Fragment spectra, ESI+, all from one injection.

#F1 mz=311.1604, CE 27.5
84.0815 (44, C5H10N+), 114.1281 (6, C7H16N+), 130.0865 (22, C6H12NO2+), 130.1228 (7, C7H16NO+), 137.0235 (100, C7H5O3+), 163.0389 (4, C9H7O3+), 175.1443 (30, C8H19N2O2+), 311.1601 (94, C15H23N2O5+ (precursor))
Annotation: Likely formula C15H22N2O5 ([M+H]+, ion C15H23N2O5+).

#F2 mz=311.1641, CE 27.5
81.0705 (6, C6H9+), 91.0547 (4, C7H7+), 145.0649 (100, C10H9O+), 311.1635 (19, C20H23O3+ (precursor))
Annotation: Ion formula C20H23O3+; adduct and structure open.

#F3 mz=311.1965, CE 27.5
108.0812 (55, C7H10N+), 150.1278 (16, C10H16N+), 164.1436 (27, C11H18N+), 165.0786 (15, C9H11NO2+•), 208.1334 (25, C12H18NO2+), 210.1488 (10, C12H20NO2+), 223.1802 (11, C13H23N2O+ loss of C3H4O3), 250.1438 (11, C14H20NO3+ loss of C2H7NO), 267.1704 (100, C14H23N2O3+ loss of C2H4O), 311.1966 (87, C16H27N2O4+ (precursor))
Annotation: Tentative composition C16H27N2O4+.

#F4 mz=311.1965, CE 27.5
108.0812 (56, C7H10N+), 135.1171 (8, C10H15+), 150.1279 (18, C10H16N+), 164.1436 (26, C11H18N+), 165.0785 (18, C9H11NO2+•), 208.1335 (25, C12H18NO2+), 223.1806 (12, C13H23N2O+ loss of C3H4O3), 250.1439 (13, C14H20NO3+ loss of C2H7NO), 267.1704 (100, C14H23N2O3+ loss of C2H4O), 311.1965 (96, C16H27N2O4+ (precursor))
Annotation: Tentative composition C16H27N2O4+.

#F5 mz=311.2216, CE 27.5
67.0551 (63, C5H7+), 71.0863 (48, C5H11+), 95.0861 (69, C7H11+), 99.0809 (31, C6H11O+), 109.1016 (51, C8H13+), 139.1119 (40, C9H15O+), 151.1118 (31, C10H15O+), 155.1067 (66), 275.2003 (30), 293.2112 (100, C18H29O3+ loss of H2O)
Annotation: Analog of FA 18:3;O; mass difference +15.9949, +O. Likely C18H30O4, observed as [M+H]+. Treat the relationship as a lead only.

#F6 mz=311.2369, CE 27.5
67.0551 (51, C5H7+), 69.0707 (53, C5H9+), 93.0704 (100, C7H9+), 95.0497 (63, C6H7O+), 95.0861 (99, C7H11+), 105.0703 (79, C8H9+), 107.0859 (50, C8H11+), 119.0859 (74, C9H11+), 121.1014 (61, C9H13+), 159.1169 (57, C12H15+)
Annotation: Ion formula C22H31O+; adduct and structure open.
Structure candidates, most likely first: Desogestrel, C#CC1(O)CCC2C3CCC4=CCCCC4C3C(=C)CC21CC as [M+H]+, p=7%; CC(C=CC=C(C)C1=CC2=C(C)CCCC2(C)CCC1)=CC=O as [M+H]+, p=7%; CC(C=CC=C(C)C1=CC2=C(CCC1)CCCC2(C)C)=CC=O as [M+H]+, p=6%; CC12Cc3cocc3CC1CCC1C2CCC2(C)C1CCC2(C)O as [M+H-H2O]+, p=4%; not listed, p=76%

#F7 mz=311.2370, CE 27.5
81.0706 (85, C6H9+), 93.0705 (71, C7H9+), 95.0497 (34, C6H7O+), 95.0861 (60, C7H11+), 105.0704 (53, C8H9+), 107.0861 (30, C8H11+), 119.0859 (40, C9H11+), 121.1015 (31, C9H13+), 123.1172 (100, C9H15+), 145.1013 (35, C11H13+)
Annotation: Ion formula C22H31O+; adduct and structure open.
Structure candidates, most likely first: Desogestrel, C#CC1(O)CCC2C3CCC4=CCCCC4C3C(=C)CC21CC as [M+H]+, p=7%; CC(C=CC=C(C)C1=CC2=C(C)CCCC2(C)CCC1)=CC=O as [M+H]+, p=7%; CC(C=CC=C(C)C1=CC2=C(CCC1)CCCC2(C)C)=CC=O as [M+H]+, p=6%; CC12Cc3cocc3CC1CCC1C2CCC2(C)C1CCC2(C)O as [M+H-H2O]+, p=4%; not listed, p=76%

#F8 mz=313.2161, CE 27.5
93.0704 (18, C7H9+), 105.0704 (17, C8H9+), 107.0860 (16, C8H11+), 119.0859 (14, C9H11+), 145.1014 (27, C11H13+), 159.1170 (14, C12H15+), 173.1327 (32, C13H17+), 197.1327 (18, C15H17+), 253.1952 (100, C19H25+ loss of C2H4O2), 313.2164 (47, C21H29O2+ (precursor))
Annotation: Ion formula C21H29O2+; adduct and structure open.

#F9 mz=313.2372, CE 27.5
55.0551 (60, C4H7+), 67.0551 (89, C5H7+), 69.0707 (73, C5H9+), 81.0706 (76, C6H9+), 93.0705 (62, C7H9+), 95.0859 (51, C7H11+), 107.0858 (45, C8H11+), 139.1119 (56, C9H15O+), 277.2164 (85, C18H29O2+ loss of 2 H2O), 295.2271 (100, C18H31O3+ loss of H2O)
Annotation: Ion formula C18H33O4+; adduct and structure open.

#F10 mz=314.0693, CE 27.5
88.0400 (14, C3H6NO2+), 89.0604 (10, C4H9O2+), 121.0110 (15, C7H5S+), 133.0863 (6), 149.0057 (38, C8H5OS+), 165.0007 (9, C8H5O2S+), 192.9957 (22, C9H5O3S+), 194.0034 (33, C9H6O3S+•), 209.0269 (100, C10H9O3S+), 314.0728 (13, C13H16NO6S+ (precursor))
Annotation: Likely formula C13H15NO6S ([M+H]+, ion C13H16NO6S+).

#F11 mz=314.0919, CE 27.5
59.0501 (6, C3H7O+), 81.0454 (5, C4H5N2+), 88.0222 (17, C3H6NS+), 124.0507 (16, C5H6N3O+), 134.0272 (22, C4H8NO2S+), 163.0393 (11), 181.0721 (100, C7H9N4O2+), 193.0721 (11, C8H9N4O2+), 209.0269 (13), 211.0827 (21, C8H11N4O3+)
Annotation: Tentative composition C11H16N5O4S+.

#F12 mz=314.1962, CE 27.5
67.0551 (2, C5H7+), 70.0659 (37, C4H8N+), 71.0499 (3, C4H7O+), 111.0443 (3, C6H7O2+), 142.0868 (2, C7H12NO2+), 226.1801 (2, C13H24NO2+ loss of C3H4O3), 236.1644 (3, C14H22NO2+ loss of C2H6O3), 254.1752 (45, C14H24NO3+ loss of C2H4O2), 296.1866 (6, C16H26NO4+ loss of H2O), 314.1961 (100, C16H28NO5+ (precursor))
Annotation: Ion formula C16H28NO5+; adduct and structure open.

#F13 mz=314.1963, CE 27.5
55.0551 (8, C4H7+), 70.0660 (16, C4H8N+), 71.0500 (17, C4H7O+), 96.0814 (23, C6H10N+), 97.1018 (8, C7H13+), 98.0970 (11, C6H12N+), 122.0604 (8, C7H8NO+), 250.1803 (15, C15H24NO2+ loss of CH2O2 + H2O), 278.1753 (16, C16H24NO3+ loss of 2 H2O), 296.1859 (100, C16H26NO4+ loss of H2O)
Annotation: Likely formula C16H27NO5 ([M+H]+, ion C16H28NO5+).

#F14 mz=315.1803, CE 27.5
55.0551 (48, C4H7+), 71.0499 (70, C4H7O+), 85.0291 (70, C4H5O2+), 91.0548 (74, C7H7+), 93.0705 (74, C7H9+), 96.0450 (54), 105.0703 (87, C8H9+), 107.0861 (80, C8H11+), 119.0859 (80, C9H11+), 165.1276 (100, C11H17O+)
Annotation: Ion formula C16H27O6+; adduct and structure open.

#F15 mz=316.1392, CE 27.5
69.0344 (5, C4H5O+), 85.0291 (16, C4H5O2+), 96.0450 (100, C5H6NO+), 97.0290 (5, C5H5O2+), 154.0863 (74, C8H12NO2+), 316.1398 (5, C14H22NO7+ (precursor))
Annotation: Ion formula C14H22NO7+; adduct and structure open.

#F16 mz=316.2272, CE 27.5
70.0659 (8, C4H8N+), 105.0703 (16, C8H9+), 119.0858 (12, C9H11+), 133.1013 (5, C10H13+), 145.1012 (7, C11H13+), 168.1020 (15, C9H14NO2+), 175.1483 (9, C13H19+), 201.1639 (5, C15H21+), 286.1800 (6, C18H24NO2+ loss of C2H6), 316.2271 (100, C20H30NO2+ (precursor))
Annotation: Ion formula C20H30NO2+; adduct and structure open.

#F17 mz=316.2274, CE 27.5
91.0549 (4, C7H7+), 93.0704 (11, C7H9+), 103.0548 (4, C8H7+), 121.0651 (69, C8H9O+), 152.1435 (29, C10H18N+), 218.1178 (3, C13H16NO2+ loss of C7H14), 272.2010 (80, C18H26NO+ loss of C2H4O), 316.2274 (100, C20H30NO2+ (precursor))
Annotation: Ion formula C20H30NO2+; adduct and structure open.

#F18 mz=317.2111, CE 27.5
91.0548 (9, C7H7+), 93.0704 (12, C7H9+), 95.0861 (13, C7H11+), 123.0807 (40, C8H11O+), 149.0962 (32, C10H13O+), 165.0549 (10, C9H9O3+), 271.2055 (11, C19H27O+ loss of CH2O2), 281.1899 (12, C20H25O+ loss of 2 H2O), 299.2006 (92, C20H27O2+ loss of H2O), 317.2112 (100, C20H29O3+ (precursor))
Annotation: Ion formula C20H29O3+; adduct and structure open.

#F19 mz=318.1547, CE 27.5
69.0344 (11, C4H5O+), 70.0659 (17), 85.0291 (63, C4H5O2+), 97.0288 (12, C5H5O2+), 121.0651 (100, C8H9O+), 127.0392 (15, C6H7O3+), 138.0915 (19), 139.0391 (23, C7H7O3+), 145.0496 (27, C6H9O4+), 187.0756 (11, C12H11O2+)
Annotation: Ion formula C14H24NO7+; adduct and structure open.

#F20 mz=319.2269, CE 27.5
81.0706 (18, C6H9+), 95.0861 (20, C7H11+), 105.0703 (21, C8H9+), 147.1169 (16, C11H15+), 173.1327 (18, C13H17+), 199.1483 (20, C15H19+), 255.2109 (82, C19H27+ loss of CH2O2 + H2O), 273.2212 (100, C19H29O+ loss of CH2O2), 301.2162 (39, C20H29O2+ loss of H2O), 319.2271 (31, C20H31O3+ (precursor))
Annotation: Likely formula C20H30O3 ([M+H]+, ion C20H31O3+). Class: Prenol lipids.
Structure candidates, most likely first: Isosteviol, CC12CCC3C(CCC4C(C)(C(=O)O)CCCC34C)(CC1=O)C2 as [M+H]+, p=12%; Steviol, C=C1CC23CCC4C(C)(C(=O)O)CCCC4(C)C2CCC1(O)C3 as [M+H]+, p=9%; C=C1CCC2C(C)(C(=O)O)CCCC2(C)C1CCC(=CCO)CO as [M+H-H2O]+, p=7%; CC(C)C1=CC2(O)CCC3C(C)(C)CCCC34C(=O)OC24CC1 as [M+H]+, p=5%; not listed, p=67%

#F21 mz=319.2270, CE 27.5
81.0342 (22, C5H5O+), 81.0705 (35, C6H9+), 91.0547 (21, C7H7+), 95.0861 (20, C7H11+), 105.0703 (28, C8H9+), 107.0860 (23, C8H11+), 131.0857 (19, C10H11+), 283.2055 (30, C20H27O+ loss of 2 H2O), 301.2157 (33), 319.2265 (100, C20H31O3+ (precursor))
Annotation: Ion formula C20H31O3+; adduct and structure open.

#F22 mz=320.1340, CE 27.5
70.0660 (13, C4H8N+), 85.0292 (10, C4H5O2+), 98.0606 (9, C5H8NO+), 98.9759 (8), 109.0286 (7, C6H5O2+), 114.0553 (17, C5H8NO2+), 116.0709 (6, C5H10NO2+), 140.0707 (52, C7H10NO2+), 158.0813 (100, C7H12NO3+), 163.0390 (19, C9H7O3+)
Annotation: Ion formula C13H22NO8+; adduct and structure open.

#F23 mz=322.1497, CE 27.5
79.0550 (21, C6H7+), 81.0706 (36, C6H9+), 91.0548 (11, C7H7+), 97.0653 (14, C6H9O+), 109.0652 (19, C7H9O+), 165.0911 (19, C10H13O2+), 193.0861 (22, C11H13O3+), 199.0966 (12, C10H15O4+), 209.0812 (11, C11H13O4+), 255.0864 (100, C12H15O6+ loss of CH9NO2)
Annotation: Likely formula C13H20O8 ([M+NH4]+, ion C13H24NO8+).

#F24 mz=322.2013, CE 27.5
67.0551 (5, C5H7+), 70.0659 (9, C4H8N+), 81.0705 (5, C6H9+), 134.0965 (9, C9H12N+), 148.1121 (9, C10H14N+), 164.0707 (7, C9H10NO2+), 180.1019 (15, C10H14NO2+), 276.1957 (9, C17H26NO2+ loss of CH2O2), 304.1906 (17, C18H26NO3+ loss of H2O), 322.2011 (100, C18H28NO4+ (precursor))
Annotation: Ion formula C18H28NO4+; adduct and structure open.

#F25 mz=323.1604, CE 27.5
96.0814 (9, C6H10N+), 124.0760 (34, C7H10NO+), 136.0759 (54, C8H10NO+), 164.0707 (100, C9H10NO2+), 182.0814 (87, C9H12NO3+)
Annotation: Tentative composition C16H23N2O5+.

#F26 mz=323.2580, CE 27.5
69.0707 (80, C5H9+), 79.0549 (36, C6H7+), 81.0706 (73, C6H9+), 93.0705 (100, C7H9+), 95.0861 (99, C7H11+), 107.0860 (40, C8H11+), 121.1015 (88, C9H13+), 167.1067 (37, C10H15O2+), 191.0704 (76), 323.2589 (75, C20H35O3+ (precursor))
Annotation: Ion formula C20H35O3+; adduct and structure open.

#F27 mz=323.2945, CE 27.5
55.0551 (43, C4H7+), 57.0708 (50, C4H9+), 69.0707 (100, C5H9+), 71.0864 (53, C5H11+), 81.0706 (71, C6H9+), 83.0863 (53, C6H11+), 95.0861 (54, C7H11+), 97.1016 (44, C7H13+), 109.1014 (45, C8H13+), 133.1013 (32, C10H13+)
Annotation: Ion formula C21H39O2+; adduct and structure open.

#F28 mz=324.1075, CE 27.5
60.0453 (9), 69.0343 (15, C4H5O+), 107.0495 (15, C7H7O+), 123.0444 (6, C7H7O2+), 129.0548 (10, C6H9O3+), 133.0285 (24, C8H5O2+), 151.0390 (12, C8H7O3+), 161.0235 (15, C9H5O3+), 179.0340 (100, C9H7O4+), 324.1052 (43, C15H18NO7+ (precursor))
Annotation: Ion formula C15H18NO7+; adduct and structure open.

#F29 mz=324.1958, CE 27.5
79.0549 (14, C6H7+), 103.0547 (32, C8H7+), 105.0704 (2, C8H9+), 107.0496 (18, C7H7O+), 118.0654 (4, C8H8N+), 131.0493 (10, C9H7O+), 176.1434 (44, C12H18N+), 324.1957 (100, C21H26NO2+ (precursor))
Annotation: Ion formula C21H26NO2+; adduct and structure open.

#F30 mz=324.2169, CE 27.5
69.0707 (9, C5H9+), 86.0971 (100, C5H12N+), 93.0705 (11, C7H9+), 105.0704 (14, C8H9+), 132.1021 (31, C6H14NO2+), 133.1013 (18, C10H13+), 147.1170 (12, C11H15+), 151.1118 (42, C10H15O+), 278.2116 (32, C17H28NO2+ loss of CH2O2), 324.2169 (24, C18H30NO4+ (precursor))
Annotation: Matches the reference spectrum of JA-L-Ile. Formula C18H29NO4, ion [M+H]+, structure CCC=CCC1C(=O)CCC1CC(=O)NC(C(=O)O)C(C)CC. Stereochemistry is not determined.

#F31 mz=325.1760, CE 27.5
84.0815 (12, C5H10N+), 108.0813 (5, C7H10N+), 130.0863 (5, C6H12NO2+), 151.0392 (100, C8H7O3+), 163.0392 (7, C9H7O3+), 166.1229 (6, C10H16NO+), 175.1443 (13, C8H19N2O2+), 237.1602 (6, C13H21N2O2+ loss of C3H4O3), 281.1498 (12, C14H21N2O4+ loss of C2H4O), 325.1761 (85, C16H25N2O5+ (precursor))
Annotation: Likely formula C16H24N2O5 ([M+H]+, ion C16H25N2O5+).

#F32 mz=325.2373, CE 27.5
55.0552 (11, C4H7+), 67.0551 (11, C5H7+), 79.0550 (10, C6H7+), 81.0705 (13, C6H9+), 91.0548 (6, C7H7+), 93.0705 (7, C7H9+), 95.0861 (10, C7H11+), 105.0702 (9, C8H9+), 107.0859 (7, C8H11+), 307.2269 (100, C19H31O3+ loss of H2O)
Annotation: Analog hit: alprostadil | CCCCCC(O)C=CC1C(O)CC(=O)C1CCCCCCC(=O)O | [M+H-H2O]+ | delta -12.0000 | -C. Ion formula C19H33O4+. The link is tentative.

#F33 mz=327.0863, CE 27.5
98.9847 (50), 123.0443 (14, C7H7O2+), 147.0441 (26, C9H7O2+), 163.0390 (17, C9H7O3+), 174.9924 (8), 175.0390 (100, C10H7O3+), 176.0468 (8), 189.0547 (10, C11H9O3+), 205.0496 (19, C11H9O4+), 327.0859 (90, C18H15O6+ (precursor))
Annotation: Ion formula C18H15O6+; adduct and structure open.

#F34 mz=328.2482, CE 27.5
55.0551 (49, C4H7+), 79.0550 (24, C6H7+), 83.0862 (33, C6H11+), 97.1017 (65, C7H13+), 98.9847 (35), 107.0860 (78, C8H11+), 125.0963 (62, C8H13O+), 171.1021 (18, C9H15O3+), 189.1123 (100, C9H17O4+), 275.2008 (78, C18H27O2+ loss of 2 H2O + NH3)
Annotation: Ion formula C18H34NO4+; adduct and structure open.

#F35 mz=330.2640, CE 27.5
55.0552 (61, C4H7+), 67.0551 (97, C5H7+), 79.0550 (70, C6H7+), 81.0706 (100, C6H9+), 93.0705 (82, C7H9+), 95.0862 (57, C7H11+), 98.9848 (65), 139.1119 (47, C9H15O+), 195.1384 (60), 277.2166 (82, C18H29O2+ loss of 2 H2O + NH3)
Annotation: Likely formula C18H32O4 ([M+NH4]+, ion C18H36NO4+).

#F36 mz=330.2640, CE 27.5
55.0551 (49, C4H7+), 67.0551 (17, C5H7+), 83.0862 (32, C6H11+), 97.1018 (72, C7H13+), 98.9847 (37), 107.0860 (24, C8H11+), 125.0964 (63, C8H13O+), 171.1019 (21, C9H15O3+), 189.1123 (100, C9H17O4+), 277.2164 (60, C18H29O2+ loss of 2 H2O + NH3)
Annotation: Likely formula C18H32O4 ([M+NH4]+, ion C18H36NO4+).

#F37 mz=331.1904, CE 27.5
91.0548 (23, C7H7+), 93.0705 (20, C7H9+), 98.9847 (35), 105.0703 (18, C8H9+), 119.0858 (26, C9H11+), 131.0857 (17, C10H11+), 157.1015 (19, C12H13+), 299.1642 (22, C19H23O3+ loss of CH4O), 314.1874 (37, C20H26O3+•), 331.1903 (100, C20H27O4+ (precursor))
Annotation: Ion formula C20H27O4+; adduct and structure open.

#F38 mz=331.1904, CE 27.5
91.0548 (18, C7H7+), 93.0705 (25, C7H9+), 98.9846 (68), 107.0859 (19, C8H11+), 121.0651 (23, C8H9O+), 131.0493 (73, C9H7O+), 145.0649 (51, C10H9O+), 295.1693 (28, C20H23O2+ loss of 2 H2O), 313.1796 (100, C20H25O3+ loss of H2O), 331.1902 (89, C20H27O4+ (precursor))
Annotation: Ion formula C20H27O4+; adduct and structure open.

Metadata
Organism listed for the study: Coffea arabica
Acquired on: Q Exactive
Project: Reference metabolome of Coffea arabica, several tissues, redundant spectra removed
